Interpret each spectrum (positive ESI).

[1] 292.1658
84.0814/20[C5H10N+]  85.0402/15[C3H5N2O+]  107.0495/11[C7H7O+]  112.0760/7[C6H10NO+]  129.1024/9[C6H13N2O+]  136.0758/19[C8H10NO+]  146.0601/9[C9H8NO+]  163.0866/4[C9H11N2O+]  169.0972/7[C8H13N2O2+]  174.0551/2  191.0815/5[C10H11N2O2+]  202.1226/5[C13H16NO+ (loss of C2H6N2O2)]  219.0766/4  230.1175/2  247.1441/19[C14H19N2O2+ (loss of CH3NO)]  275.1390/100[C15H19N2O3+ (loss of NH3)]  292.1655/72[precursor]
Ion formula C15H22N3O3+; adduct and structure open. Likely class: Carboxylic acids and derivatives. Estimated probability 0.99. Retention 47 s.

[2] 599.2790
86.0606/17[C4H8NO+]  101.0714/13[C4H9N2O+]  115.0869/16[C5H11N2O+]  127.0868/17[C6H11N2O+]  143.0816/7[C6H11N2O2+]  155.0816/14[C7H11N2O2+]  171.0765/22[C7H11N2O3+]  186.0875/9[C7H12N3O3+]  187.0715/11[C7H11N2O4+]  204.0981/10[C7H14N3O4+]  226.1187/30[C10H16N3O3+]  284.1242/15[C12H18N3O5+]  285.1557/9  301.1507/50  358.1723/6  396.1878/13  471.2200/100[C19H31N6O8+]  599.2771/15[precursor]
C24H39N8O10+; most likely C24H38N8O10 as [M+H]+. No structure assigned. Likely class: Polypeptides. Estimated probability 0.93. Retention 49 s.

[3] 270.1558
84.0814/5[C5H10N+]  86.0970/3  98.0605/4[C5H8NO+]  110.0716/5[C5H8N3+]  111.0750/2  112.0872/3  127.0868/4  156.0764/3  165.0658/3  165.1022/5[C9H13N2O+]  183.1129/2  192.1132/5[C10H14N3O+ (loss of CH6N2O2)]  193.0973/100[C10H13N2O2+ (loss of CH7N3O)]  210.1236/5[C10H16N3O2+ (loss of CH4N2O)]  211.1078/23[C10H15N2O3+ (loss of CH5N3)]  235.1190/19[C11H15N4O2+ (loss of H2O + NH3)]  252.1456/79[C11H18N5O2+ (loss of H2O)]  270.1560/72[precursor]
C11H20N5O3+; most likely C11H19N5O3 as [M+H]+. No structure assigned. Estimated probability 0.92. Retention 48 s.
Ranked candidates for C11H19N5O3 [M+H]+: 0.16 N=C(N)NCCCC1NC(=O)C2(O)CCCN2C1=O (in silico) | 0.03 N=C(N)NCCCC1(O)NC(=O)C2CCCN2C1=O (in silico) | 0.81 not listed

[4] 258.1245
82.0657/10[C5H8N+]  84.0814/7[C5H10N+]  86.0606/7[C4H8NO+]  86.0970/16  143.1180/11  145.0972/10  166.0611/10[C7H8N3O2+ (loss of C7H8)]  167.0689/6[C7H9N3O2+•]  173.0978/5  185.1075/39[C12H13N2+ (loss of C2H3NO2)]  195.0918/9[C13H11N2+ (loss of CH5NO2)]  195.1493/17  199.1341/7  212.1183/47[C13H14N3+ (loss of CH2O2)]  214.1337/9[C13H16N3+ (loss of CO2)]  223.1440/13  240.1707/6  258.1237/100[precursor]
C14H16N3O2+; most likely C14H15N3O2 as [M+H]+. No structure assigned. Likely class: Carboxylic acids and derivatives. Estimated probability 0.99. Retention 48 s.

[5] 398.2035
110.0716/10[C5H8N3+]  115.0869/5[C5H11N2O+]  116.0709/48[C5H10NO2+]  127.0868/100[C6H11N2O+]  141.1022/8[C7H13N2O+]  155.0815/95[C7H11N2O2+]  169.0971/7[C8H13N2O2+]  173.0922/68[C7H13N2O3+]  198.1238/8[C9H16N3O2+]  208.1082/21[C10H14N3O2+]  212.1030/16[C9H14N3O3+]  226.1187/38[C10H16N3O3+]  244.1291/8[C10H18N3O4+]  255.1452/18[C11H19N4O3+]  283.1400/52[C12H19N4O4+]  341.1819/7[C15H25N4O5+ (loss of C2H3NO)]  380.1932/7[C17H26N5O5+ (loss of H2O)]  398.2041/42[precursor]
C17H28N5O6+; most likely C17H27N5O6 as [M+H]+. No structure assigned. Likely class: Polypeptides. Estimated probability 1.00. Retention 51 s.
Ranked candidates for C17H27N5O6 [M+H]+: 0.43 CC(NC(=O)C1CCCN1C(=O)CN)C(=O)NCC(=O)N1CCCC1C(=O)O | 0.57 not listed

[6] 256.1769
98.0605/5[C5H8NO+]  127.0868/2  152.1071/3  168.1497/2  169.1336/22[C9H17N2O+ (loss of C2H5N3O)]  196.1446/3  197.1286/84[C10H17N2O2+ (loss of CH5N3)]  239.1503/15[C11H19N4O2+ (loss of NH3)]  256.1769/100[precursor]
C11H22N5O2+; most likely C11H21N5O2 as [M+H]+. No structure assigned. Likely class: Carboxylic acids and derivatives. Estimated probability 0.99. Retention 52 s.
Ranked candidates for C11H21N5O2 [M+H]+: 0.15 CC(C)C1NC(=O)C(CCCNC(=N)N)NC1=O (in silico) | 0.03 CC1CC(C(N)=O)NC(=O)C1CCCN=C(N)N | 0.03 CC1CC(NC(=O)CCCCN=C(N)N)C(=O)N1 | 0.79 not listed

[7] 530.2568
101.0714/10[C4H9N2O+]  127.0868/33[C6H11N2O+]  141.1023/23[C7H13N2O+]  155.0816/45[C7H11N2O2+]  169.0972/37[C8H13N2O2+]  212.1031/11[C9H14N3O3+]  226.1187/24[C10H16N3O3+]  238.1186/9[C11H16N3O3+]  244.1293/100[C10H18N3O4+]  256.1291/9[C11H18N3O4+]  269.1246/15[C11H17N4O4+]  301.1507/33  327.1663/10  402.1985/23[C16H28N5O7+]  437.2147/14[C19H29N6O6+ (loss of C2H7NO3)]  455.2254/9[C19H31N6O7+ (loss of C2H5NO2)]  512.2466/11[C21H34N7O8+ (loss of H2O)]  530.2556/16[precursor]
C21H36N7O9+; most likely C21H35N7O9 as [M+H]+. No structure assigned. Likely class: Polypeptides. Estimated probability 0.97. Retention 50 s.

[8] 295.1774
84.0814/19[C5H10N+]  85.0846/8  86.0970/7[C5H12N+]  95.0609/8[C5H7N2+]  109.0764/68[C6H9N2+]  110.0716/10[C5H8N3+]  119.0606/29[C7H7N2+]  121.0763/85[C7H9N2+]  130.0864/6[C6H12NO2+]  136.0870/100[C7H10N3+]  147.0553/72[C8H7N2O+]  164.0819/29[C8H10N3O+]  182.0925/11[C8H12N3O2+]  232.1444/8[C13H18N3O+ (loss of CH5NO2)]  249.1710/8[C13H21N4O+ (loss of CH2O2)]  277.1660/11[C14H21N4O2+ (loss of H2O)]  278.1498/31[C14H20N3O3+ (loss of NH3)]  295.1767/82[precursor]
C14H23N4O3+; most likely C14H22N4O3 as [M+H]+. No structure assigned. Likely class: Carboxylic acids and derivatives. Estimated probability 0.93. Retention 48 s.

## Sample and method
Species: Alteromonas
Acquired on: Q Exactive
Method: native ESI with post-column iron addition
Genotype: wild type
Extract: PPL SPE, not acidified
Medium: iron-free medium
Title: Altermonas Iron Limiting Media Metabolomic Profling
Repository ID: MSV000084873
